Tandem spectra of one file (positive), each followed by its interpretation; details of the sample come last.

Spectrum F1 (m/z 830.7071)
184.0733:6 266.2833:1 284.2939:3 384.3843:2[C24H50NO2+] 632.6286:6 650.6431:56[C42H84NO3+] 668.6535:100 688.6321:1 689.6322:11 795.6866:1 812.6890:8 813.7018:1 830.7032:71[C48H96NO9+ precursor]
Call: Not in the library, but it fragments like HexCer 42:0;O4 offset by -15.9949 = -O. Ion C48H96NO9+, neutral C48H95NO9. The link is tentative. tR 8.4 min.

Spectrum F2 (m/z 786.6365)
184.0734:1[C5H15NO4P+] 294.3130:1 307.3006:2[C21H39O+] 321.3170:1[C22H41O+] 339.2875:3 364.3616:1 367.3227:1 390.2800:2 392.2920:18[C20H43NO4P+] 395.3514:40[C25H47O3+] 397.3659:3 420.3224:1 423.3840:1 448.3531:2 466.3280:1[C23H49NO6P+] 518.3651:2 645.6134:13 768.6336:2 784.1522:1 786.6339:100[C45H89NO7P+ precursor]
Call: [M+H]+ of PE O-40:2, C45H88NO7P; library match, given at the level the spectrum supports. Sum composition; the individual chains are not resolved. (ether phosphatidylethanolamine). tR 8.7 min.

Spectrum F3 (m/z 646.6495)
59.0635:2 111.1140:2 250.2522:7[C17H32N+] 264.2672:16 282.2804:3[C18H36NO+] 292.2986:1 368.4225:24 588.5976:1 588.6181:1 628.5806:5 628.6396:5[C43H82NO+] 628.6691:1 629.4974:3 646.6518:100[C43H84NO2+ precursor]
Call: Fragments are those of a ceramide. Mass fits Cer 43:1;O2, C43H85NO3, as [M+H-H2O]+. Only the total of carbons and double bonds is known. tR 9.1 min.

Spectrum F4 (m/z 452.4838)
85.1038:2 182.1121:2 280.3029:5 282.3185:4 284.3294:8 298.3109:61[C19H40NO+] 300.3298:14 310.3492:8[C21H44N+] 328.3580:100[C21H46NO+] 380.4279:2 392.1331:2 435.3506:4 435.3760:2
Call: Composition C30H62NO+; not identified further. Estimated probability 0.94. tR 9.8 min.

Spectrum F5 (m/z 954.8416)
317.2874:1 562.5262:1 563.5341:1 564.6442:47[C39H82N+] 577.5193:1 599.5013:3 601.5223:3[C39H69O4+] 603.5361:6[C39H71O4+] 605.5507:1 607.5592:1 627.5341:6[C41H71O4+] 629.5499:4[C41H73O4+] 631.5666:4[C41H75O4+] 653.5503:1 655.5643:17[C43H75O4+] 657.5757:8 659.5981:1 681.5733:1 869.7454:1 896.7689:1 919.8055:2 937.8156:12 954.8467:100[C61H112NO6+ precursor]
Call: Composition C61H112NO6+; not identified further. Likely class: Glycerolipids. Estimated probability 0.99. tR 10.7 min.

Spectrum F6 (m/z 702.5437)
247.2387:1 266.2857:1[C18H36N+] 311.2410:1 311.2575:3[C19H35O3+] 313.2728:12[C19H37O3+] 339.2888:26[C21H39O3+] 364.2621:12[C18H39NO4P+] 390.2742:7 392.2914:2 419.2566:1 561.5247:4 564.6345:2 564.6700:1 565.6461:11 684.5176:3 700.2981:1 702.5380:100[C39H77NO7P+ precursor]
Call: Tentative: PE O-34:2 (C39H76NO7P, [M+H]+). tR 10.7 min.

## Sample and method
Species: Mus musculus
Study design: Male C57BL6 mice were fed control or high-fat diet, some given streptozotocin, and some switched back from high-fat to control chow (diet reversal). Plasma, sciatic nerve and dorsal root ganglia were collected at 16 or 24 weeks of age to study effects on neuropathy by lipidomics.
Sample: strain: C57BL/6; treatment: high-fat diet plus streptozotocin, diet reversed to control; time: 24 weeks of age; material: dorsal root ganglia
Dataset: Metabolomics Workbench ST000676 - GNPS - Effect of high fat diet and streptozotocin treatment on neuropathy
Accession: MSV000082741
